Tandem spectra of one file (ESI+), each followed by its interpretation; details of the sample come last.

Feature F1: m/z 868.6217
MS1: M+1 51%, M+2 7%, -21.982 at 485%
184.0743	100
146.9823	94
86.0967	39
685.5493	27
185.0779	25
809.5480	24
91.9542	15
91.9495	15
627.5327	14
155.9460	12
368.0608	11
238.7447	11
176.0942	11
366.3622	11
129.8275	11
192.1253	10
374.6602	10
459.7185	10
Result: The ion is C50H88NNaO7P+. Class: Glycerophospholipids. Another ion of the same compound would help confirm this. Observed at 825 s. Energy setting: 27.5.
Fragment ions: 809.5480 = C47H79NaO7P+ (loss of C3H9N) | 192.1253 = C8H18NO4+ | 155.9460 = C2NNaO4P+ | 146.9823 = C2H5NaO4P+ | 86.0967 = C5H12N+

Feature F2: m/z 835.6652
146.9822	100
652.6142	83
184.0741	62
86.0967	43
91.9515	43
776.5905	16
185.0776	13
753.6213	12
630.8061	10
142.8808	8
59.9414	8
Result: [M+Na]+ of SM 42:2;O2, C47H93N2O6P. Another ion of the same compound would help confirm this. Observed at 833 s. Energy setting: 27.5.
Fragment ions: 776.5905 = C44H84NNaO6P+ (loss of C3H9N) | 146.9822 = C2H5NaO4P+ | 86.0967 = C5H12N+

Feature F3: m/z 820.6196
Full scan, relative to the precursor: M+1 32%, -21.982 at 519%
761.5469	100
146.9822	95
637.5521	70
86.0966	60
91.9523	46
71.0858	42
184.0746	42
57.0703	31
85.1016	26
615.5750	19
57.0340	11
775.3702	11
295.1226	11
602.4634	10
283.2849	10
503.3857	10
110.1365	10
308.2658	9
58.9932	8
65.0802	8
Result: [M+Na]+ of PC O-38:3, C46H88NO7P. Another ion of the same compound would help confirm this. Observed at 846 s. Energy setting: 27.5.
Fragment ions: 761.5469 = C43H79NaO7P+ (loss of C3H9N) | 146.9822 = C2H5NaO4P+ | 86.0966 = C5H12N+ | 85.1016 = C6H13+ | 71.0858 = C5H11+ | 57.0703 = C4H9+ | 57.0340 = C3H5O+

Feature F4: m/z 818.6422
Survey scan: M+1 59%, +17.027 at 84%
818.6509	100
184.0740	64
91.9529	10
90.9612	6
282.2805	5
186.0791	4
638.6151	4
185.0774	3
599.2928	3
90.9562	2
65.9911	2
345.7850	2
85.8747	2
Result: Not annotated. Observed at 853 s. Energy setting: 27.5.

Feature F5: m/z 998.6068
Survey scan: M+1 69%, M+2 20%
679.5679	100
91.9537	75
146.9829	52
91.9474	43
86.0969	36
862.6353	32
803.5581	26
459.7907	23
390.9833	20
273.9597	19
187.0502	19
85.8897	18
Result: Not annotated. Observed at 854 s. Energy setting: 27.5.

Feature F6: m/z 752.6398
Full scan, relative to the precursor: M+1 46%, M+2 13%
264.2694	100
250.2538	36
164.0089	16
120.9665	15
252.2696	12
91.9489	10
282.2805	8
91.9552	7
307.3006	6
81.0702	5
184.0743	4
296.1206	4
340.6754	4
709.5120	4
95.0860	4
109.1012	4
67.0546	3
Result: [M+H-H2O]+ of HexCer 39:1;O2, C45H87NO8. Observed at 869 s. Energy setting: 27.5.
Fragment ions: 307.3006 = C21H39O+ | 282.2805 = C18H36NO+ | 264.2694 = C18H34N+ | 252.2696 = C17H34N+ | 250.2538 = C17H32N+ | 81.0702 = C6H9+

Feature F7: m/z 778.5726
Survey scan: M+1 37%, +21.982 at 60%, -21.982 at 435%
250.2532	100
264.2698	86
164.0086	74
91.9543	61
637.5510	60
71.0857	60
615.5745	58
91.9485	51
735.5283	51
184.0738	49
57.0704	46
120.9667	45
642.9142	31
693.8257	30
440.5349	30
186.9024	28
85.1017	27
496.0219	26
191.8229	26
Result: The ion is C43H82NNaO7P+. Another ion of the same compound would help confirm this. Observed at 869 s. Energy setting: 27.5.
Fragment ions: 735.5283 = C41H77NaO7P+ (loss of C2H5N) | 637.5510 = C41H74NaO3+ | 264.2698 = C18H34N+ | 164.0086 = C2H8NNaO4P+ | 85.1017 = C6H13+ | 71.0857 = C5H11+ | 57.0704 = C4H9+

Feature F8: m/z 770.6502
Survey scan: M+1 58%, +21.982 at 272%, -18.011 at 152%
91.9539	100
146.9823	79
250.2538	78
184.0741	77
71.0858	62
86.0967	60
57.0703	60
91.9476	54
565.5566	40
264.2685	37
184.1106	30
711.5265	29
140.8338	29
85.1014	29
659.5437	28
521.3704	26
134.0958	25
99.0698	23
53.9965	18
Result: Fragments are those of a hexosylceramide. Mass fits HexCer 39:1;O2, C45H87NO8, as [M+H]+. Observed at 872 s. Energy setting: 27.5.
Fragment ions: 659.5437 = C38H75O8+ | 565.5566 = C37H73O3+ | 264.2685 = C18H34N+ | 250.2538 = C17H32N+ | 134.0958 = C9H12N+ | 85.1014 = C6H13+ | 71.0858 = C5H11+ | 57.0703 = C4H9+ | 53.9965 = C2NO+

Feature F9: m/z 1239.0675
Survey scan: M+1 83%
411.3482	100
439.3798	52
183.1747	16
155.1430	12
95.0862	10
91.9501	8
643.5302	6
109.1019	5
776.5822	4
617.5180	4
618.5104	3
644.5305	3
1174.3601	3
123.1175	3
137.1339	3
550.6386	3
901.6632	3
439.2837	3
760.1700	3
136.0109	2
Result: Tentative composition C74H144NO12+. Observed at 882 s. Energy setting: 27.5.
Fragment ions: 439.3798 = C27H51O4+ | 411.3482 = C25H47O4+ | 183.1747 = C12H23O+ | 155.1430 = C10H19O+ | 109.1019 = C8H13+ | 95.0862 = C7H11+

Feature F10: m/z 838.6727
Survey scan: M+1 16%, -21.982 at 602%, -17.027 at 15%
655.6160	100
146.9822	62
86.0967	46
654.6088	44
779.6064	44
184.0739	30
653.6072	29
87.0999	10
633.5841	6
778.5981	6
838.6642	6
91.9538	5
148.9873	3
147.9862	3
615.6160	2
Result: The ion is C46H94N3NaO6P+. Another ion of the same compound would help confirm this. Observed at 887 s. Energy setting: 27.5.
Fragment ions: 779.6064 = C43H85N2NaO6P+ (loss of C3H9N) | 146.9822 = C2H5NaO4P+ | 86.0967 = C5H12N+

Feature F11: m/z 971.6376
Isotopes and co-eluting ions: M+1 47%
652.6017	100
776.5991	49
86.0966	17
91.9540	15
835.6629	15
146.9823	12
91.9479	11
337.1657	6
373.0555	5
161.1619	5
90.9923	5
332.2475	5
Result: No confident match or formula. Observed at 887 s. Energy setting: 27.5.

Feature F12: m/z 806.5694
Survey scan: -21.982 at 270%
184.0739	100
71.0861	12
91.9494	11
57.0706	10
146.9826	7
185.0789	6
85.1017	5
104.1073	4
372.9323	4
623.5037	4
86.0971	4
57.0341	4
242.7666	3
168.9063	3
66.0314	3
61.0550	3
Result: [M+H]+ of PC 38:6, C46H80NO8P. Observed at 888 s. Energy setting: 27.5.
Fragment ions: 184.0739 = C5H15NO4P+ | 104.1073 = C5H14NO+ | 85.1017 = C6H13+ | 71.0861 = C5H11+ | 57.0706 = C4H9+

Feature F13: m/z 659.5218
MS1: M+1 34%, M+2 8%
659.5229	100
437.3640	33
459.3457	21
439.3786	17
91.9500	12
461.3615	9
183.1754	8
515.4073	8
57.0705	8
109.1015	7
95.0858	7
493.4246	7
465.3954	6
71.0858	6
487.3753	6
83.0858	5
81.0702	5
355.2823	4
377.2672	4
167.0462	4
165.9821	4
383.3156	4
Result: Likely formula C39H72O6 ([M+Na]+, ion C39H72NaO6+). Observed at 902 s. Energy setting: 27.5.
Fragment ions: 659.5229 = C39H72NaO6+ precursor | 515.4073 = C31H56NaO4+ | 487.3753 = C29H52NaO4+ | 459.3457 = C27H48NaO4+ | 183.1754 = C12H23O+ | 109.1015 = C8H13+ | 95.0858 = C7H11+ | 83.0858 = C6H11+ | 81.0702 = C6H9+ | 71.0858 = C5H11+ | 57.0705 = C4H9+

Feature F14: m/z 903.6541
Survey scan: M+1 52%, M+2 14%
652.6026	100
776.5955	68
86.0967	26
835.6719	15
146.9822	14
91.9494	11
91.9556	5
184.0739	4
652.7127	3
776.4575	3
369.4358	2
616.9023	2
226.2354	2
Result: Not annotated. Observed at 904 s. Energy setting: 27.5.

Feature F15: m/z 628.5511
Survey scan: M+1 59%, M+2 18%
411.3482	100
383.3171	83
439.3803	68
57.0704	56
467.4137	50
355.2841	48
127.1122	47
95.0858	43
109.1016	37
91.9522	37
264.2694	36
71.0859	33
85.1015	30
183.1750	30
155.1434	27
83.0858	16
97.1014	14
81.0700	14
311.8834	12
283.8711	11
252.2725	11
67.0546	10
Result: The ion is C37H74NO6+. Observed at 905 s. Energy setting: 27.5.
Fragment ions: 467.4137 = C29H55O4+ | 439.3803 = C27H51O4+ | 411.3482 = C25H47O4+ | 383.3171 = C23H43O4+ | 355.2841 = C21H39O4+ | 264.2694 = C18H34N+ | 183.1750 = C12H23O+ | 155.1434 = C10H19O+ | 127.1122 = C8H15O+ | 109.1016 = C8H13+ | 97.1014 = C7H13+ | 95.0858 = C7H11+ | 85.1015 = C6H13+ | 83.0858 = C6H11+ | 81.0700 = C6H9+ | 71.0859 = C5H11+ | 67.0546 = C5H7+ | 57.0704 = C4H9+

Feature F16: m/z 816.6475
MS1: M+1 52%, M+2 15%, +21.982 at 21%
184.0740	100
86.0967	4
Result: Likely formula C46H90NO8P ([M+H]+, ion C46H91NO8P+). Observed at 908 s. Energy setting: 27.5.
Fragment ions: 184.0740 = C5H15NO4P+ | 86.0967 = C5H12N+

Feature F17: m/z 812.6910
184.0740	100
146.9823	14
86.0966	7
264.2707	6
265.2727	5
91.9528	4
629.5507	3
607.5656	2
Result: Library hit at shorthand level: HexCer 18:1;O2/24:0 | C48H93NO8 | [M+H]+. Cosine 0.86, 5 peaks. Observed at 921 s. Energy setting: 27.5.
Fragment ions: 264.2707 = C18H34N+

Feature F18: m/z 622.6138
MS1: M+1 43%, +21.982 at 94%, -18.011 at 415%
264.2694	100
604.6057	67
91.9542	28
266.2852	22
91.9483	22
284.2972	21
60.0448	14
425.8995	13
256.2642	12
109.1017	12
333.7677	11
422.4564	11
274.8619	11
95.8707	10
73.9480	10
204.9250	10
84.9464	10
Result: Likely formula C40H79NO3 ([M+H]+, ion C40H80NO3+). Observed at 933 s. Energy setting: 27.5.
Fragment ions: 604.6057 = C40H78NO2+ (loss of H2O) | 284.2972 = C18H38NO+ | 266.2852 = C18H36N+ | 264.2694 = C18H34N+ | 256.2642 = C16H34NO+ | 109.1017 = C8H13+ | 60.0448 = C2H6NO+

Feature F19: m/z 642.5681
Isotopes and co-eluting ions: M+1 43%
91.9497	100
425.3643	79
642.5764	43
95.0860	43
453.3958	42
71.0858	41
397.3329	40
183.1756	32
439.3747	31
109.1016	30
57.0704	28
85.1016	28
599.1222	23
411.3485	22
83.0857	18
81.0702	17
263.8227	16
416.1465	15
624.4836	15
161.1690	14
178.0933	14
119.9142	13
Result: Lipid: TG 35:0 (C38H72O6, [M+NH4]+). Sum composition; the individual chains are not resolved. Observed at 941 s. Energy setting: 27.5.
Fragment ions: 642.5764 = C38H76NO6+ precursor | 453.3958 = C28H53O4+ | 425.3643 = C26H49O4+ | 411.3485 = C25H47O4+ | 397.3329 = C24H45O4+ | 183.1756 = C12H23O+ | 109.1016 = C8H13+ | 95.0860 = C7H11+ | 85.1016 = C6H13+ | 83.0857 = C6H11+ | 81.0702 = C6H9+ | 71.0858 = C5H11+ | 57.0704 = C4H9+

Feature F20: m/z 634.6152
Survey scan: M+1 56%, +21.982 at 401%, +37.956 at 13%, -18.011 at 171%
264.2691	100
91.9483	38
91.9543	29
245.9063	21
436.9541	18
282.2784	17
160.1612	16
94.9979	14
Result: Head-group and chain ions give ceramide: Cer 18:1;O2/23:1, C41H79NO3, [M+H]+. Observed at 949 s. Energy setting: 27.5.
Fragment ions: 282.2784 = C18H36NO+ | 264.2691 = C18H34N+

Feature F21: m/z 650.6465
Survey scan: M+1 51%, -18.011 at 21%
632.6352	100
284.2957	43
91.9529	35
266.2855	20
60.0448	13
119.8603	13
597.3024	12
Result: Likely formula C42H83NO3 ([M+H]+, ion C42H84NO3+). Observed at 949 s. Energy setting: 27.5.
Fragment ions: 632.6352 = C42H82NO2+ (loss of H2O) | 284.2957 = C18H38NO+ | 266.2855 = C18H36N+ | 60.0448 = C2H6NO+

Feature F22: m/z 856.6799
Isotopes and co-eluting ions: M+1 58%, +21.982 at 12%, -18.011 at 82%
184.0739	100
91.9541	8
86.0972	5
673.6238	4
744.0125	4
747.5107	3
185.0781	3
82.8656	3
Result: The ion is C49H95NO8P+. Class: Glycerophospholipids. Observed at 952 s. Energy setting: 27.5.
Fragment ions: 184.0739 = C5H15NO4P+ | 86.0972 = C5H12N+

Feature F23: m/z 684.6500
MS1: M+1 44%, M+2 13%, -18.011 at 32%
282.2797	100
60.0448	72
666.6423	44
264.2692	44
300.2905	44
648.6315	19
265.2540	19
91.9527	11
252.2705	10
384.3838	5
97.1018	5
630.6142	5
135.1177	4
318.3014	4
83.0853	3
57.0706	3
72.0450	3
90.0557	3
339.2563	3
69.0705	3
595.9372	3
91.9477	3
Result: The ion is C42H86NO5+. Class: Sphingolipids. Observed at 959 s. Energy setting: 27.5.
Fragment ions: 666.6423 = C42H84NO4+ (loss of H2O) | 648.6315 = C42H82NO3+ (loss of 2 H2O) | 384.3838 = C24H50NO2+ | 300.2905 = C18H38NO2+ | 282.2797 = C18H36NO+ | 265.2540 = C18H33O+ | 264.2692 = C18H34N+ | 252.2705 = C17H34N+ | 97.1018 = C7H13+ | 60.0448 = C2H6NO+

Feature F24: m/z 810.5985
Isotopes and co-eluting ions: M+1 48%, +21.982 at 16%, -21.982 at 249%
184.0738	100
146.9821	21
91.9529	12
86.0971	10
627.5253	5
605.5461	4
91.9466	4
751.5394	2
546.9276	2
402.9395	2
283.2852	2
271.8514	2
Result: [M+H]+ of PC 38:4, C46H84NO8P. Observed at 960 s. Energy setting: 27.5.
Fragment ions: 184.0738 = C5H15NO4P+ | 86.0971 = C5H12N+

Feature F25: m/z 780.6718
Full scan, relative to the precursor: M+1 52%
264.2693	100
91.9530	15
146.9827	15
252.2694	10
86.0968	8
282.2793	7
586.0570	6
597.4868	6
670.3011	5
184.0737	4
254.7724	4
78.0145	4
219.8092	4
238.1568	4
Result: Likely formula C47H91NO8 ([M+H-H2O]+, ion C47H90NO7+). Observed at 960 s. Energy setting: 27.5.
Fragment ions: 282.2793 = C18H36NO+ | 264.2693 = C18H34N+ | 252.2694 = C17H34N+ | 86.0968 = C5H12N+

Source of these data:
Source: Mus musculus
Acquired on: Thermo Q Exactive Orbitrap
Medium: linoleic acid-enriched diet
Material: blood plasma
Treatment: vehicle
Run details: chromatography: Reversed phase; Thermo Acclaim C30 (150 x 2.1mm,3um); diet: LA; sample source: Plasma
Project: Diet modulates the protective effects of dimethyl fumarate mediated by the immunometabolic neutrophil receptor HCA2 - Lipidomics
